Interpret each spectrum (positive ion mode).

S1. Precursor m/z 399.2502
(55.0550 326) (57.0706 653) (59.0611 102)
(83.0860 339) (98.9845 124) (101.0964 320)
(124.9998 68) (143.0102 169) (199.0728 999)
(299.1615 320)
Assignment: [M+H]+ of C18H39O7P: Tri(butoxyethyl)phosphate, CCCCOCCOP(=O)(OCCOCCCC)OCCOCCCC. Confidence 0.96. RT 336 s.
Chance of each structure for C18H39O7P [M+H]+: Tri(butoxyethyl)phosphate, CCCCOCCOP(=O)(OCCOCCCC)OCCOCCCC (0.96); other (0.04)
Peaks: 55.0550 C4H7+; 57.0706 C4H9+ from *CCCC; 83.0860 C6H11+; 98.9845 H4O4P+; 101.0964 C6H13O+ from *CCOCCCC; 124.9998 C2H6O4P+; 143.0102 C2H8O5P+; 199.0728 C6H16O5P+; 299.1615 C12H28O6P+ from *OP(=O)(OCCOCCCC)OCCOCCCC

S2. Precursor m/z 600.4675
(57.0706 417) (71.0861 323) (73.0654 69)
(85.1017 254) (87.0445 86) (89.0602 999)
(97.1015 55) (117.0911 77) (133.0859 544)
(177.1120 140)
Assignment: Polidocanol, C30H62O10, [M+NH4]+, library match (level 2). SMILES CCCCCCCCCCCCOCCOCCOCCOCCOCCOCCOCCOCCOCCO Branching and double-bond position are not determined by this spectrum. RT 338 s.
Peaks: 57.0706 C4H9+; 71.0861 C5H11+; 73.0654 C4H9O+; 85.1017 C6H13+; 87.0445 C4H7O2+; 89.0602 C4H9O2+; 97.1015 C7H13+; 117.0911 C6H13O2+; 133.0859 C6H13O3+; 177.1120 C8H17O4+

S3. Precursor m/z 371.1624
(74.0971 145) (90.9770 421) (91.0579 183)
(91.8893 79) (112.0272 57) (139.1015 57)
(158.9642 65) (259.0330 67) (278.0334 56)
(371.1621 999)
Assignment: Unknown. RT 344 s.

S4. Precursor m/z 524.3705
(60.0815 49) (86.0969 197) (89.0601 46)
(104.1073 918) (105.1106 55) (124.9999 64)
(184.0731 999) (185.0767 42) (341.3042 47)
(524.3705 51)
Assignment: Level 3: LPC 18:0 | C26H54NO7P | [M+H]+. The spectrum gives chain length, not branching or attachment site. RT 347 s.
Peaks: 60.0815 C3H10N+; 86.0969 C5H12N+; 104.1073 C5H14NO+; 124.9999 C2H6O4P+; 184.0731 C5H15NO4P+; 524.3705 C26H55NO7P+ (precursor)

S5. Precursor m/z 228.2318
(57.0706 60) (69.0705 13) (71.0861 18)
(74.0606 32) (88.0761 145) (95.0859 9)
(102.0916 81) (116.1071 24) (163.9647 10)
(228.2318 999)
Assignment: Tetradecanamide, CCCCCCCCCCCCCC(N)=O or a close isomer (C14H29NO, [M+H]+). Confidence 0.93. RT 349 s.
Chance of each structure for C14H29NO [M+H]+: Tetradecanamide, CCCCCCCCCCCCCC(N)=O (0.93); other (0.07)
Peaks: 57.0706 C4H9+; 69.0705 C5H9+; 71.0861 C5H11+; 74.0606 C3H8NO+; 88.0761 C4H10NO+; 95.0859 C7H11+; 102.0916 C5H12NO+; 116.1071 C6H14NO+; 228.2318 C14H30NO+ (precursor)

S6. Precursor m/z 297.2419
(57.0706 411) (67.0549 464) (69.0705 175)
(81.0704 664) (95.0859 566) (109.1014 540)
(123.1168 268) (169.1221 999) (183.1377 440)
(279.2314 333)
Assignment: Ion formula C18H33O3+; adduct and structure open. Confidence 1.00. RT 349 s.
Peaks: 57.0706 C4H9+; 67.0549 C5H7+; 69.0705 C5H9+; 81.0704 C6H9+; 95.0859 C7H11+; 109.1014 C8H13+; 123.1168 C9H15+; 169.1221 C10H17O2+; 183.1377 C11H19O2+; 279.2314 C18H31O2+ (loss of H2O)

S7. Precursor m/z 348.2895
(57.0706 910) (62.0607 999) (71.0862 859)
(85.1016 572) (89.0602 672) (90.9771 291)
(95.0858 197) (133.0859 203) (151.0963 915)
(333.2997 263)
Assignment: NAE 20:4, C22H37NO2, [M+H]+; N-acylethanolamine by its class-specific fragments. Double-bond position and branching are not determined. RT 356 s.
Peaks: 57.0706 C4H9+; 62.0607 C2H8NO+; 71.0862 C5H11+; 85.1016 C6H13+; 95.0858 C7H11+

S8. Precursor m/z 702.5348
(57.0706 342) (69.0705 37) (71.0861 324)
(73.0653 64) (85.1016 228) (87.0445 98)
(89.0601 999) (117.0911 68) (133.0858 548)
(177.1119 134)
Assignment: Likely formula C35H72O12 ([M+NH4]+, ion C35H76NO12+). Confidence 0.96. RT 358 s.
Chance of each structure for C35H72O12 [M+NH4]+: CCCCCCCCCCCCCOCCOCCOCCOCCOCCOCCOCCOCCOCCOCCOCCO (0.30); CC(C)CCCCCCCCCCOCCOCCOCCOCCOCCOCCOCCOCCOCCOCCOCCO (0.08); other (0.62)
Peaks: 57.0706 C4H9+; 71.0861 C5H11+; 73.0653 C4H9O+; 85.1016 C6H13+; 87.0445 C4H7O2+; 89.0601 C4H9O2+; 117.0911 C6H13O2+; 133.0858 C6H13O3+; 177.1119 C8H17O4+

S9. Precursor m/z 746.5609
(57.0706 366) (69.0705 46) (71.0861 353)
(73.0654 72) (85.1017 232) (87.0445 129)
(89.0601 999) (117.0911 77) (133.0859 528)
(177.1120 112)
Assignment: Likely formula C37H76O13 ([M+NH4]+, ion C37H80NO13+). Confidence 0.98. RT 358 s.
Chance of each structure for C37H76O13 [M+NH4]+: CCCCCCCCCCCCCOCCOCCOCCOCCOCCOCCOCCOCCOCCOCCOCCOCCO (0.30); CC(C)CCCCCCCCCCOCCOCCOCCOCCOCCOCCOCCOCCOCCOCCOCCOCCO (0.06); other (0.64)
Peaks: 57.0706 C4H9+; 69.0705 C5H9+; 71.0861 C5H11+; 73.0654 C4H9O+; 85.1017 C6H13+; 87.0445 C4H7O2+; 89.0601 C4H9O2+; 117.0911 C6H13O2+; 133.0859 C6H13O3+; 177.1120 C8H17O4+

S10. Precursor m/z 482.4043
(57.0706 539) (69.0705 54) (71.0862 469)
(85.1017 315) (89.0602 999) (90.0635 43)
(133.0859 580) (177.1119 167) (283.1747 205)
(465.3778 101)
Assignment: Likely formula C25H52O7 ([M+NH4]+, ion C25H56NO7+). Confidence 1.00. RT 358 s.
Chance of each structure for C25H52O7 [M+NH4]+: CCCCCCCCCCCCCOCCOCCOCCOCCOCCOCCO (0.30); CC(C)CCCCCCCCCCOCCOCCOCCOCCOCCOCCO (0.11); other (0.59)
Peaks: 57.0706 C4H9+; 69.0705 C5H9+; 71.0862 C5H11+; 85.1017 C6H13+; 283.1747 C12H27O7+

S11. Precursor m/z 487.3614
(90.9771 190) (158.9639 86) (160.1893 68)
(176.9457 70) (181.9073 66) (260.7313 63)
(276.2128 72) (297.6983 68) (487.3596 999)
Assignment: Unassigned. RT 360 s.

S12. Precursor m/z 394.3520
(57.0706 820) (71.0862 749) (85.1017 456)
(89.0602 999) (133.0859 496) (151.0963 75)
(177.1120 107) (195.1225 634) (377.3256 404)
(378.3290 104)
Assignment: Likely formula C21H44O5 ([M+NH4]+, ion C21H48NO5+). Confidence 0.99. RT 361 s.
Chance of each structure for C21H44O5 [M+NH4]+: 2-[2-[2-(2-tridecoxyethoxy)ethoxy]ethoxy]ethanol, CCCCCCCCCCCCCOCCOCCOCCOCCO (0.30); 2-[2-[2-[2-(11-methyldodecoxy)ethoxy]ethoxy]ethoxy]ethanol, CC(C)CCCCCCCCCCOCCOCCOCCOCCO (0.05); other (0.65)
Peaks: 57.0706 C4H9+; 71.0862 C5H11+; 85.1017 C6H13+; 151.0963 C6H15O4+; 195.1225 C8H19O5+

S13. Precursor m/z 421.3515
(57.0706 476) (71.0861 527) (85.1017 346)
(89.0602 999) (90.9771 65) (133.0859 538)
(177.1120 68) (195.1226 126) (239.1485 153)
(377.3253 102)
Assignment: Likely formula C23H48O6 ([M+H]+, ion C23H49O6+). Class: Organooxygen compounds. Confidence 0.98. RT 361 s.
Chance of each structure for C23H48O6 [M+H]+: 2-[2-[2-[2-(2-tridecoxyethoxy)ethoxy]ethoxy]ethoxy]ethanol, CCCCCCCCCCCCCOCCOCCOCCOCCOCCO (0.48); other (0.52)
Peaks: 57.0706 C4H9+; 71.0861 C5H11+; 85.1017 C6H13+; 195.1226 C8H19O5+; 239.1485 C10H23O6+

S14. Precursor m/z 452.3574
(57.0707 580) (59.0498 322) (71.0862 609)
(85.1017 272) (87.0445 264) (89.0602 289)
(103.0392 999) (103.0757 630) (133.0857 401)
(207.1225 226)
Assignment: Likely formula C23H46O7 ([M+NH4]+, ion C23H50NO7+). Confidence 0.98. RT 364 s.
Chance of each structure for C23H46O7 [M+NH4]+: CCCCCCCCCCCCCOCCOCCOCCOCCOCC(=O)O (0.30); CCCCCCCCCCCCCOC(=O)COCCOCCOCCOCCO (0.18); other (0.52)
Peaks: 57.0707 C4H9+; 59.0498 C3H7O+; 71.0862 C5H11+; 85.1017 C6H13+; 87.0445 C4H7O2+; 89.0602 C4H9O2+; 103.0392 C4H7O3+; 103.0757 C5H11O2+; 133.0857 C6H13O3+; 207.1225 C9H19O5+

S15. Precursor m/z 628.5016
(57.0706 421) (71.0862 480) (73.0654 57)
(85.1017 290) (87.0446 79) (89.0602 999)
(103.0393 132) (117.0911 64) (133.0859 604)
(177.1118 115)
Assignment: Likely formula C32H66O10 ([M+NH4]+, ion C32H70NO10+). Confidence 0.96. RT 366 s.
Chance of each structure for C32H66O10 [M+NH4]+: CCCCCCCCCCCCCCOCCOCCOCCOCCOCCOCCOCCOCCOCCO (0.50); other (0.50)
Peaks: 57.0706 C4H9+; 71.0862 C5H11+; 73.0654 C4H9O+; 85.1017 C6H13+; 87.0446 C4H7O2+; 89.0602 C4H9O2+; 103.0393 C4H7O3+; 117.0911 C6H13O2+; 133.0859 C6H13O3+; 177.1118 C8H17O4+

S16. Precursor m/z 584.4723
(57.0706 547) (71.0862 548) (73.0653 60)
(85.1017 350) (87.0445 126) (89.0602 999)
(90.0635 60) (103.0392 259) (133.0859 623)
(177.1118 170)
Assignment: Likely formula C30H62O9 ([M+NH4]+, ion C30H66NO9+). Confidence 0.98. RT 367 s.
Chance of each structure for C30H62O9 [M+NH4]+: CCCCCCCCCCCCCCOCCOCCOCCOCCOCCOCCOCCOCCO (0.50); other (0.50)
Peaks: 57.0706 C4H9+; 71.0862 C5H11+; 73.0653 C4H9O+; 85.1017 C6H13+; 87.0445 C4H7O2+; 89.0602 C4H9O2+; 103.0392 C4H7O3+; 133.0859 C6H13O3+; 177.1118 C8H17O4+

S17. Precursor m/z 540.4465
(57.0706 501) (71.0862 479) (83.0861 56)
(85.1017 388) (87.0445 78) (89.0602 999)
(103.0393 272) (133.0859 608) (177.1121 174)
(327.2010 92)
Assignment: Likely formula C28H58O8 ([M+NH4]+, ion C28H62NO8+). Confidence 0.99. RT 368 s.
Chance of each structure for C28H58O8 [M+NH4]+: CCCCCCCCCCCCCCOCCOCCOCCOCCOCCOCCOCCO (0.48); other (0.52)
Peaks: 57.0706 C4H9+; 71.0862 C5H11+; 83.0861 C6H11+; 85.1017 C6H13+; 87.0445 C4H7O2+; 103.0393 C4H7O3+; 327.2010 C14H31O8+

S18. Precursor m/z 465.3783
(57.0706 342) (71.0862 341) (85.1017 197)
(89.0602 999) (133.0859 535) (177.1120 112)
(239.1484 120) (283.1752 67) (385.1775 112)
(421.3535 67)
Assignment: Likely formula C25H52O7 ([M+H]+, ion C25H53O7+). Confidence 0.95. RT 368 s.
Chance of each structure for C25H52O7 [M+H]+: CCCCCCCCCCCCCOCCOCCOCCOCCOCCOCCO (0.30); CC(C)CCCCCCCCCCOCCOCCOCCOCCOCCOCCO (0.12); other (0.58)
Peaks: 57.0706 C4H9+; 71.0862 C5H11+; 85.1017 C6H13+; 239.1484 C10H23O6+; 283.1752 C12H27O7+; 421.3535 C23H49O6+ (loss of C2H4O)

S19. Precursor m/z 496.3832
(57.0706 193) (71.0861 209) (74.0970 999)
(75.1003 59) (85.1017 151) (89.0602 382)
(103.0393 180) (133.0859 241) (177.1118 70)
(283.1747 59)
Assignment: Ion formula C25H54NO8+; adduct and structure open. Class: Carboxylic acids and derivatives. Confidence 0.93. RT 368 s.
Peaks: 57.0706 C4H9+; 71.0861 C5H11+; 85.1017 C6H13+; 89.0602 C4H9O2+; 103.0393 C4H7O3+; 133.0859 C6H13O3+; 177.1118 C8H17O4+; 283.1747 C12H27O7+

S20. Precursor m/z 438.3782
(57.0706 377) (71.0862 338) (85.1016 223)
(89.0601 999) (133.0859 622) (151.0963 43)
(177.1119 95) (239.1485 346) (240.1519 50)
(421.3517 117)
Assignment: Likely formula C23H48O6 ([M+NH4]+, ion C23H52NO6+). Class: Organooxygen compounds. Confidence 0.99. RT 369 s.
Chance of each structure for C23H48O6 [M+NH4]+: 2-[2-[2-[2-(2-tridecoxyethoxy)ethoxy]ethoxy]ethoxy]ethanol, CCCCCCCCCCCCCOCCOCCOCCOCCOCCO (0.30); other (0.70)
Peaks: 57.0706 C4H9+; 71.0862 C5H11+; 85.1016 C6H13+; 151.0963 C6H15O4+; 239.1485 C10H23O6+

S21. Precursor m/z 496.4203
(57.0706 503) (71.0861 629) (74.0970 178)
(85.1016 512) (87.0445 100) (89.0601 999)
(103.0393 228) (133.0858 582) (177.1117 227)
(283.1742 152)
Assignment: Likely formula C26H54O7 ([M+NH4]+, ion C26H58NO7+). Confidence 0.98. RT 370 s.
Chance of each structure for C26H54O7 [M+NH4]+: 3,6,9,12,15,18-Hexaoxadotriacontan-1-ol, CCCCCCCCCCCCCCOCCOCCOCCOCCOCCOCCO (0.48); other (0.52)
Peaks: 57.0706 C4H9+; 71.0861 C5H11+; 85.1016 C6H13+; 87.0445 C4H7O2+; 103.0393 C4H7O3+

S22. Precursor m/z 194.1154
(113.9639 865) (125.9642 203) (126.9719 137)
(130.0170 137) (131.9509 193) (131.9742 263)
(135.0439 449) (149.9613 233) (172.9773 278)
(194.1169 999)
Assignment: Not annotated. RT 375 s.

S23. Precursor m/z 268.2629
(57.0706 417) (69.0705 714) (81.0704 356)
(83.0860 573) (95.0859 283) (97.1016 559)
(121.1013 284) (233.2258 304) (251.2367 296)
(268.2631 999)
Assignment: Ion formula C17H34NO+; adduct and structure open. Confidence 1.00. RT 377 s.
Peaks: 57.0706 C4H9+; 69.0705 C5H9+; 81.0704 C6H9+; 83.0860 C6H11+; 95.0859 C7H11+; 97.1016 C7H13+; 121.1013 C9H13+; 233.2258 C17H29+ (loss of H2O + NH3); 251.2367 C17H31O+ (loss of NH3); 268.2631 C17H34NO+ (precursor)

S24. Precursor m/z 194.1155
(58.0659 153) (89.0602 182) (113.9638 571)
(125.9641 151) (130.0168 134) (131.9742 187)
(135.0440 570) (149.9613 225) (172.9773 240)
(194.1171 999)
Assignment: Unknown. RT 385 s.

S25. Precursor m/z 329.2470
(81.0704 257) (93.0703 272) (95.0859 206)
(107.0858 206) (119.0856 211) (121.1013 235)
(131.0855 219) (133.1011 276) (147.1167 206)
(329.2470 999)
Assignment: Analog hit: FA 20:4;O | [M+H-H2O]+ | delta +26.0157 | +C2H2. That gives C22H33O2+. Likely change: C2H2 more (two carbons and a double bond). Treat the relationship as a lead only. RT 391 s.
Peaks: 81.0704 C6H9+; 93.0703 C7H9+; 95.0859 C7H11+; 107.0858 C8H11+; 119.0856 C9H11+; 121.1013 C9H13+; 131.0855 C10H11+; 133.1011 C10H13+; 147.1167 C11H15+; 329.2470 C22H33O2+ (precursor)

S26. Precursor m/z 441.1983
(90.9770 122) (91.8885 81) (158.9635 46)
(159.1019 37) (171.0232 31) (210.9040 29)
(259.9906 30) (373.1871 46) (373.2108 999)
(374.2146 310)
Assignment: Unknown. RT 392 s.

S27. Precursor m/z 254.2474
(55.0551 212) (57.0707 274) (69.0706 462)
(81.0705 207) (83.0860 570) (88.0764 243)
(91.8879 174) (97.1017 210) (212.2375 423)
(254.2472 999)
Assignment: Ion formula C16H32NO+; adduct and structure open. Confidence 1.00. RT 396 s.
Chance of each structure for C16H31NO [M+H]+: N-[(E)-tetradec-2-enyl]acetamide, CCCCCCCCCCCC=CCNC(C)=O (0.23); other (0.77)
Peaks: 55.0551 C4H7+; 57.0707 C4H9+; 69.0706 C5H9+; 81.0705 C6H9+; 83.0860 C6H11+; 88.0764 C4H10NO+; 97.1017 C7H13+; 212.2375 C14H30N+ (loss of C2H2O); 254.2472 C16H32NO+ (precursor)

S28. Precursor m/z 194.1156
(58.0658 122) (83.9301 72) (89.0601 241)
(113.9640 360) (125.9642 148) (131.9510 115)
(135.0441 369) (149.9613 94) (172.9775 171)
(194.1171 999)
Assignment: No confident match or formula. RT 398 s.

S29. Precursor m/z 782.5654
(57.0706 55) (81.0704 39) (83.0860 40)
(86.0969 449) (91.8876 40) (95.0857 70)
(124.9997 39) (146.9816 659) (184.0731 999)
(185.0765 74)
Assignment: Ion formula C42H82NNaO8P+; adduct and structure open. Confidence 0.95. RT 400 s.
Peaks: 57.0706 C4H9+; 83.0860 C6H11+; 86.0969 C5H12N+; 95.0857 C7H11+; 146.9816 C2H5NaO4P+

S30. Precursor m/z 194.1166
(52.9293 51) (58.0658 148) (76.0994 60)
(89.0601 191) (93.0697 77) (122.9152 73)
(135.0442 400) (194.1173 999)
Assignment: Ion formula C11H16NO2+; adduct and structure open. Confidence 0.99. RT 420 s.
Peaks: 58.0658 C3H8N+; 93.0697 C7H9+; 135.0442 C8H7O2+ (loss of C3H9N); 194.1173 C11H16NO2+ (precursor)

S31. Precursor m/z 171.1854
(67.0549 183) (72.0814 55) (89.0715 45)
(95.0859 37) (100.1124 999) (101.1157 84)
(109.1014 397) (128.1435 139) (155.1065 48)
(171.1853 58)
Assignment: Likely formula C10H22N2 ([M+H]+, ion C10H23N2+). Confidence 0.90. RT 424 s.
Peaks: 67.0549 C5H7+; 72.0814 C4H10N+ (loss of C6H13N); 100.1124 C6H14N+ (loss of C4H9N); 128.1435 C8H18N+ (loss of C2H5N); 171.1853 C10H23N2+ (precursor)

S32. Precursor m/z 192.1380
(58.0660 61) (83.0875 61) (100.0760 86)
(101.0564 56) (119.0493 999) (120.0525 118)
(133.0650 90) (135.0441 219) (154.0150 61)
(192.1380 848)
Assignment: Ion formula C12H18NO+; adduct and structure open. Confidence 1.00. RT 426 s.
Peaks: 58.0660 C3H8N+; 100.0760 C5H10NO+ (loss of C7H8); 119.0493 C8H7O+ (loss of C4H11N); 133.0650 C9H9O+ (loss of C3H9N); 192.1380 C12H18NO+ (precursor)

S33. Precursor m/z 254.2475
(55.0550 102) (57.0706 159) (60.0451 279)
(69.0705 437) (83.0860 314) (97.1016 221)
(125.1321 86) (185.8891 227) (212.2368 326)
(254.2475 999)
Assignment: Ion formula C16H32NO+; adduct and structure open. Confidence 1.00. RT 428 s.
Chance of each structure: N-[(Z)-tetradec-9-enyl]acetamide, CCCCC=CCCCCCCCCNC(C)=O as [M+H]+ (0.18); N-(3-hydroxytetradecan-2-yl)acetamide, CCCCCCCCCCCC(O)C(C)NC(C)=O as [M+H-H2O]+ (0.11); other (0.71)
Peaks: 55.0550 C4H7+; 57.0706 C4H9+; 60.0451 C2H6NO+; 69.0705 C5H9+; 83.0860 C6H11+; 97.1016 C7H13+; 125.1321 C9H17+; 212.2368 C14H30N+ (loss of C2H2O); 254.2475 C16H32NO+ (precursor)

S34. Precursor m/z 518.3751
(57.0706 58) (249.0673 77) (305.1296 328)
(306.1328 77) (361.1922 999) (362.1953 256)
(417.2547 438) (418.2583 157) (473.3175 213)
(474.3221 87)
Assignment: No confident match or formula. RT 449 s.

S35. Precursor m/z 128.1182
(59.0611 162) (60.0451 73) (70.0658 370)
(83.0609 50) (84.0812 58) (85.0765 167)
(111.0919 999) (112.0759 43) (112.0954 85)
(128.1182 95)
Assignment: Ion formula C6H14N3+; adduct and structure open. Confidence 1.00. RT 459 s.
Chance of each structure for C6H13N3 [M+H]+: 2-(2-methyl-4,5-dihydroimidazol-1-yl)ethanamine, CC1=NCCN1CCN (0.10); other (0.90)
Peaks: 59.0611 C2H7N2+ (loss of C4H7N); 70.0658 C4H8N+ (loss of C2H6N2); 83.0609 C4H7N2+ (loss of C2H7N); 84.0812 C5H10N+ (loss of CH4N2); 85.0765 C4H9N2+ (loss of C2H5N); 111.0919 C6H11N2+ (loss of NH3); 128.1182 C6H14N3+ (precursor)

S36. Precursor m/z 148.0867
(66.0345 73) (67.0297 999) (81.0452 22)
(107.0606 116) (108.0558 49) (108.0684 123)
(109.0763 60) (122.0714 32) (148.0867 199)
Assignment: Ion formula C8H10N3+; adduct and structure open. Confidence 1.00. RT 461 s.
Chance of each structure for C8H9N3 [M+H]+: 5,7-dimethylimidazo[1,2-a]pyrimidine, Cc1cc(C)n2ccnc2n1 (0.19); other (0.81)
Peaks: 66.0345 C4H4N+ (loss of C4H6N2); 67.0297 C3H3N2+ (loss of C5H7N); 107.0606 C6H7N2+ (loss of C2H3N); 108.0558 C5H6N3+ (loss of C3H4); 108.0684 C6H8N2+•; 109.0763 C6H9N2+ (loss of C2HN); 148.0867 C8H10N3+ (precursor)

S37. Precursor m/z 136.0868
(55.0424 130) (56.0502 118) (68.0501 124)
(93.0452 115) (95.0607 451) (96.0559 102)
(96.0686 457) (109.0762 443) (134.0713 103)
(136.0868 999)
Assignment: Ion formula C7H10N3+; adduct and structure open. Confidence 0.94. RT 469 s.
Peaks: 56.0502 C3H6N+ (loss of C4H4N2); 68.0501 C4H6N+ (loss of C3H4N2); 93.0452 C5H5N2+ (loss of C2H5N); 95.0607 C5H7N2+ (loss of C2H3N); 96.0559 C4H6N3+ (loss of C3H4); 109.0762 C6H9N2+ (loss of HCN); 136.0868 C7H10N3+ (precursor)

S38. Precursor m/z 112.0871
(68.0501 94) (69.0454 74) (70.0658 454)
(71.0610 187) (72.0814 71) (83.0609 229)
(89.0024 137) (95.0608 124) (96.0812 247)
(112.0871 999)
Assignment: Ion formula C5H10N3+; adduct and structure open. Confidence 1.00. RT 472 s.
Peaks: 68.0501 C4H6N+ (loss of CH4N2); 69.0454 C3H5N2+ (loss of C2H5N); 70.0658 C4H8N+ (loss of CH2N2); 71.0610 C3H7N2+ (loss of C2H3N); 72.0814 C4H10N+ (loss of CN2); 83.0609 C4H7N2+ (loss of CH3N); 95.0608 C5H7N2+ (loss of NH3); 112.0871 C5H10N3+ (precursor)

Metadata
Organism: Homo sapiens
Instrument: Q Exactive
Study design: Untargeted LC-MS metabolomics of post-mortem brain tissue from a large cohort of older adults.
Material: brain tissue
Study: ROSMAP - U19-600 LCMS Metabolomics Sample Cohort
